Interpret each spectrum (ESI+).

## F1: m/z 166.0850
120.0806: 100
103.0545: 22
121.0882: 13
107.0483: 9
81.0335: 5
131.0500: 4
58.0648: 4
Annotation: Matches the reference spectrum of Phenylalanine. Formula C9H11NO2, ion [M+H]+, structure NC(Cc1ccccc1)C(=O)O. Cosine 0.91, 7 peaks. RT = 17.8 min.
Peak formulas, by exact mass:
  m/z 103.0545 C8H7+
  m/z 107.0483 C7H7O+
  m/z 120.0806 C8H10N+
  m/z 131.0500 C9H7O+

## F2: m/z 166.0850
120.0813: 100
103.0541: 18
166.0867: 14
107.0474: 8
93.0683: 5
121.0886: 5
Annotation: C9H11NO2, seen as [M+H]+. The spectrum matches Phenylalanine, C(c1ccccc1)C(N)C(=O)O (MSI level 2). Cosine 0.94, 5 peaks. RT = 18.4 min.
Peak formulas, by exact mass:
  m/z 103.0541 C8H7+
  m/z 120.0813 C8H10N+
  m/z 166.0867 C9H12NO2+ (precursor)

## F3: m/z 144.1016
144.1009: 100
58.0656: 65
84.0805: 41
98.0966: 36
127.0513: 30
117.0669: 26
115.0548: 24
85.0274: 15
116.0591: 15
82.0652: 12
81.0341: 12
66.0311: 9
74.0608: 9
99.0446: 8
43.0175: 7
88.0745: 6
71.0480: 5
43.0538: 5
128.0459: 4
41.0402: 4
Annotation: Ion formula C7H14NO2+; adduct and structure open. (p = 0.99). RT = 18.4 min.
Peak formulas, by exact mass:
  m/z 43.0175 C2H3O+
  m/z 43.0538 C3H7+
  m/z 58.0656 C3H8N+
  m/z 74.0608 C3H8NO+
  m/z 81.0341 C5H5O+
  m/z 82.0652 C5H8N+
  m/z 84.0805 C5H10N+
  m/z 85.0274 C4H5O2+
  m/z 98.0966 C6H12N+
  m/z 99.0446 C5H7O2+
  m/z 144.1009 C7H14NO2+ (precursor)

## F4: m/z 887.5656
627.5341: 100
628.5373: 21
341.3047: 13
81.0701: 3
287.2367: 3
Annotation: C47H84O13P+; most likely C47H83O13P as [M+H]+. No structure assigned. (p = 0.96). RT = 18.6 min.
Peak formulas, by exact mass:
  m/z 341.3047 C21H41O3+
  m/z 627.5341 C41H71O4+

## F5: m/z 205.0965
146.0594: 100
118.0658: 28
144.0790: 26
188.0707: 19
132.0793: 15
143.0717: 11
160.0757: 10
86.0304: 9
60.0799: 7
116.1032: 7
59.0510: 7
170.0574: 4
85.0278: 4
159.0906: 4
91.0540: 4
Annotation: Level 2: Tryptophan | C11H12N2O2 | [M+H]+ | NC(Cc1c[nH]c2ccccc12)C(=O)O. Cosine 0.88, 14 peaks. RT = 18.8 min.
Peak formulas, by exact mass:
  m/z 91.0540 C7H7+
  m/z 118.0658 C8H8N+
  m/z 146.0594 C9H8NO+
  m/z 159.0906 C10H11N2+ tryptophan immonium
  m/z 160.0757 C10H10NO+
  m/z 188.0707 C11H10NO2+

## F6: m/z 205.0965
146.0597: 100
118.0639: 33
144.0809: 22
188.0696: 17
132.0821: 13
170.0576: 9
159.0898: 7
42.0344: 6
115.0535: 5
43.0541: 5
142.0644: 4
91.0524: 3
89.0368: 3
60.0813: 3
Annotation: [M+H]+ of Tryptophan (C11H12N2O2); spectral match. NC(Cc1c[nH]c2ccccc12)C(=O)O. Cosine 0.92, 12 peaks. RT = 19.4 min.
Peak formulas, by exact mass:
  m/z 115.0535 C9H7+
  m/z 142.0644 C10H8N+
  m/z 144.0809 C10H10N+
  m/z 146.0597 C9H8NO+
  m/z 188.0696 C11H10NO2+

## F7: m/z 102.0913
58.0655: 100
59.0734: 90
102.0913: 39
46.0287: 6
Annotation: Ion formula C5H12NO+; adduct and structure open. Possibly formed in the source. (p = 1.00). RT = 19.4 min.
Peak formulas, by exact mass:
  m/z 46.0287 CH4NO+
  m/z 58.0655 C3H8N+
  m/z 102.0913 C5H12NO+ (precursor)

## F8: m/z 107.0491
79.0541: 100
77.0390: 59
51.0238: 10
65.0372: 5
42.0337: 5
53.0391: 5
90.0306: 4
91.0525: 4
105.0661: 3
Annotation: Ion formula C7H7O+; adduct and structure open. (p = 1.00). RT = 19.5 min.
Peak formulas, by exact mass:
  m/z 51.0238 C4H3+
  m/z 53.0391 C4H5+
  m/z 77.0390 C6H5+
  m/z 79.0541 C6H7+

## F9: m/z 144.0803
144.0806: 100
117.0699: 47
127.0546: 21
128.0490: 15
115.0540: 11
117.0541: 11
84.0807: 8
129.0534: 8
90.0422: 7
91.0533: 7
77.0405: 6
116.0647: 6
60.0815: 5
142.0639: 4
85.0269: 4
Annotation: Ion formula C10H10N+; adduct and structure open. Possibly formed in the source. (p = 1.00). RT = 20.5 min.
Peak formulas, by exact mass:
  m/z 91.0533 C7H7+
  m/z 115.0540 C9H7+
  m/z 117.0699 C9H9+
  m/z 127.0546 C10H7+
  m/z 128.0490 C9H6N+
  m/z 144.0806 C10H10N+ (precursor)

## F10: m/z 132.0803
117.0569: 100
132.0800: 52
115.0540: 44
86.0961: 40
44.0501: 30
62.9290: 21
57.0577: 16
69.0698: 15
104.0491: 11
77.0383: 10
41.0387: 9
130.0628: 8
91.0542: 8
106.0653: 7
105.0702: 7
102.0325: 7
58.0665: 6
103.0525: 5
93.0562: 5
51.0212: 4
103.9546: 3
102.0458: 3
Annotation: Ion formula C9H10N+; adduct and structure open. Class: Indoles and derivatives. (p = 1.00). RT = 20.7 min.
Peak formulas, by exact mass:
  m/z 41.0387 C3H5+
  m/z 44.0501 C2H6N+
  m/z 77.0383 C6H5+
  m/z 91.0542 C7H7+
  m/z 104.0491 C7H6N+
  m/z 105.0702 C8H9+
  m/z 106.0653 C7H8N+
  m/z 115.0540 C9H7+
  m/z 117.0569 C8H7N+•
  m/z 132.0800 C9H10N+ (precursor)

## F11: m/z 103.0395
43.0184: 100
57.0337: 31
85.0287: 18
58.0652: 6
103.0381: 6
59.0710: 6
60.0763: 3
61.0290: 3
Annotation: Ion formula C4H7O3+; adduct and structure open. (p = 1.00). RT = 20.8 min.
Peak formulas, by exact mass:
  m/z 43.0184 C2H3O+
  m/z 57.0337 C3H5O+
  m/z 85.0287 C4H5O2+
  m/z 103.0381 C4H7O3+ (precursor)

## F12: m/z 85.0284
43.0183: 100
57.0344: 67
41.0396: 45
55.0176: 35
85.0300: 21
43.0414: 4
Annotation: Ion formula C4H5O2+; adduct and structure open. Possibly formed in the source. (p = 0.99). RT = 21.1 min.
Peak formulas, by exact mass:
  m/z 41.0396 C3H5+
  m/z 43.0183 C2H3O+
  m/z 55.0176 C3H3O+
  m/z 57.0344 C3H5O+

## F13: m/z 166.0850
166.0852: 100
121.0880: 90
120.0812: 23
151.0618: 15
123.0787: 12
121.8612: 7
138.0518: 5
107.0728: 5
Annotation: C9H12NO2+; most likely C9H11NO2 as [M+H]+. No structure assigned. (p = 0.96). RT = 21.7 min.
Peak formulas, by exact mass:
  m/z 120.0812 C8H10N+
  m/z 121.0880 C8H11N+•
  m/z 151.0618 C8H9NO2+•
  m/z 166.0852 C9H12NO2+ (precursor)

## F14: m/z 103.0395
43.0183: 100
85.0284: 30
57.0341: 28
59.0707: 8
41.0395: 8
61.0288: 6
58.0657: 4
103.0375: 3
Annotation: Ion formula C4H7O3+; adduct and structure open. (p = 1.00). RT = 21.9 min.
Peak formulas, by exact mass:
  m/z 41.0395 C3H5+
  m/z 43.0183 C2H3O+
  m/z 57.0341 C3H5O+
  m/z 61.0288 C2H5O2+
  m/z 85.0284 C4H5O2+

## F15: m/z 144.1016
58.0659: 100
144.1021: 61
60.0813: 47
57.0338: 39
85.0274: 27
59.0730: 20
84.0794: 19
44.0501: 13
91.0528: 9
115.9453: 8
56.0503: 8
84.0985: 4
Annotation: Ion formula C7H14NO2+; adduct and structure open. (p = 0.98). RT = 22.3 min.
Peak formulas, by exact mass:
  m/z 44.0501 C2H6N+
  m/z 56.0503 C3H6N+
  m/z 57.0338 C3H5O+
  m/z 58.0659 C3H8N+
  m/z 60.0813 C3H10N+
  m/z 85.0274 C4H5O2+
  m/z 144.1021 C7H14NO2+ (precursor)

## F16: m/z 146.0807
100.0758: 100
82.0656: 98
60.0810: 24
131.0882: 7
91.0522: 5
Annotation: C6H12NO3+; most likely C6H11NO3 as [M+H]+. No structure assigned. Class: Carboxylic acids and derivatives. (p = 0.97). RT = 23.0 min.
Structure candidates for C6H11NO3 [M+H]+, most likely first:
  CN1CC(O)CC1C(=O)O (24%)
  O=C(O)C1CCC(O)CN1 (9%)
  none of these (67%)
Peak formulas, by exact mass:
  m/z 60.0810 C3H10N+
  m/z 82.0656 C5H8N+
  m/z 100.0758 C5H10NO+

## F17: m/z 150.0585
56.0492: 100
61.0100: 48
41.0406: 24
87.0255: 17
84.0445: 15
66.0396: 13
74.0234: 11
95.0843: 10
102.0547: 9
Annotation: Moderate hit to Methionine, CSCCC(N)C(=O)O; C5H11NO2S as [M+H]+. The formula is firmer than the structure. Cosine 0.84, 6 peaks. RT = 23.2 min.
Peak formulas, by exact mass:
  m/z 56.0492 C3H6N+
  m/z 61.0100 C2H5S+
  m/z 74.0234 C2H4NO2+
  m/z 84.0445 C4H6NO+
  m/z 87.0255 C4H7S+
  m/z 102.0547 C4H8NO2+

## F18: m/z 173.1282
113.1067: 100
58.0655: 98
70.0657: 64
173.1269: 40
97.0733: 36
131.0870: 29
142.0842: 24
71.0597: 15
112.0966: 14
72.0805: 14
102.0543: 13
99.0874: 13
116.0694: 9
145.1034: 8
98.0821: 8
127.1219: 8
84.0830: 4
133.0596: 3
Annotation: C8H17N2O2+; most likely C8H16N2O2 as [M+H]+. No structure assigned. (p = 0.95). RT = 24.0 min.
Structure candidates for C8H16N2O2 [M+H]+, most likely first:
  2-(1,4-dimethylpiperazin-2-yl)acetic acid, CN1CCN(C)C(CC(=O)O)C1 (41%)
  none of these (59%)
Peak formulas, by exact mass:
  m/z 58.0655 C3H8N+
  m/z 70.0657 C4H8N+
  m/z 71.0597 C3H7N2+
  m/z 72.0805 C4H10N+
  m/z 102.0543 C4H8NO2+
  m/z 113.1067 C6H13N2+
  m/z 127.1219 C7H15N2+
  m/z 173.1269 C8H17N2O2+ (precursor)

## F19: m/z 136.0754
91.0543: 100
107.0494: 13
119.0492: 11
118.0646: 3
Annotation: Ion formula C8H10NO+; adduct and structure open. Class: Phenols. (p = 1.00). RT = 24.5 min.
Peak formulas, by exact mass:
  m/z 91.0543 C7H7+
  m/z 107.0494 C7H7O+
  m/z 119.0492 C8H7O+

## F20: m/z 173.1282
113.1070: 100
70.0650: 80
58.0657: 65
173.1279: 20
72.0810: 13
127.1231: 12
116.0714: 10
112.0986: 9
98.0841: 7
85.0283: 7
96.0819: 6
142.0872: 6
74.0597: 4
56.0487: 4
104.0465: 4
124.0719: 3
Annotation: C8H17N2O2+; most likely C8H16N2O2 as [M+H]+. No structure assigned. (p = 0.99). RT = 24.6 min.
Structure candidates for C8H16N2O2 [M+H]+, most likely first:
  2-(1,4-dimethylpiperazin-2-yl)acetic acid, CN1CCN(C)C(CC(=O)O)C1 (41%)
  none of these (59%)
Peak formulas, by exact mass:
  m/z 56.0487 C3H6N+
  m/z 58.0657 C3H8N+
  m/z 70.0650 C4H8N+
  m/z 72.0810 C4H10N+
  m/z 74.0597 C3H8NO+
  m/z 85.0283 C4H5O2+
  m/z 113.1070 C6H13N2+
  m/z 116.0714 C5H10NO2+
  m/z 127.1231 C7H15N2+
  m/z 142.0872 C7H12NO2+
  m/z 173.1279 C8H17N2O2+ (precursor)

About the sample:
Sample origin: Homo sapiens
Mass spectrometer: 6545 Q-TOF LC/MS
Dose: 12 uL injection
Data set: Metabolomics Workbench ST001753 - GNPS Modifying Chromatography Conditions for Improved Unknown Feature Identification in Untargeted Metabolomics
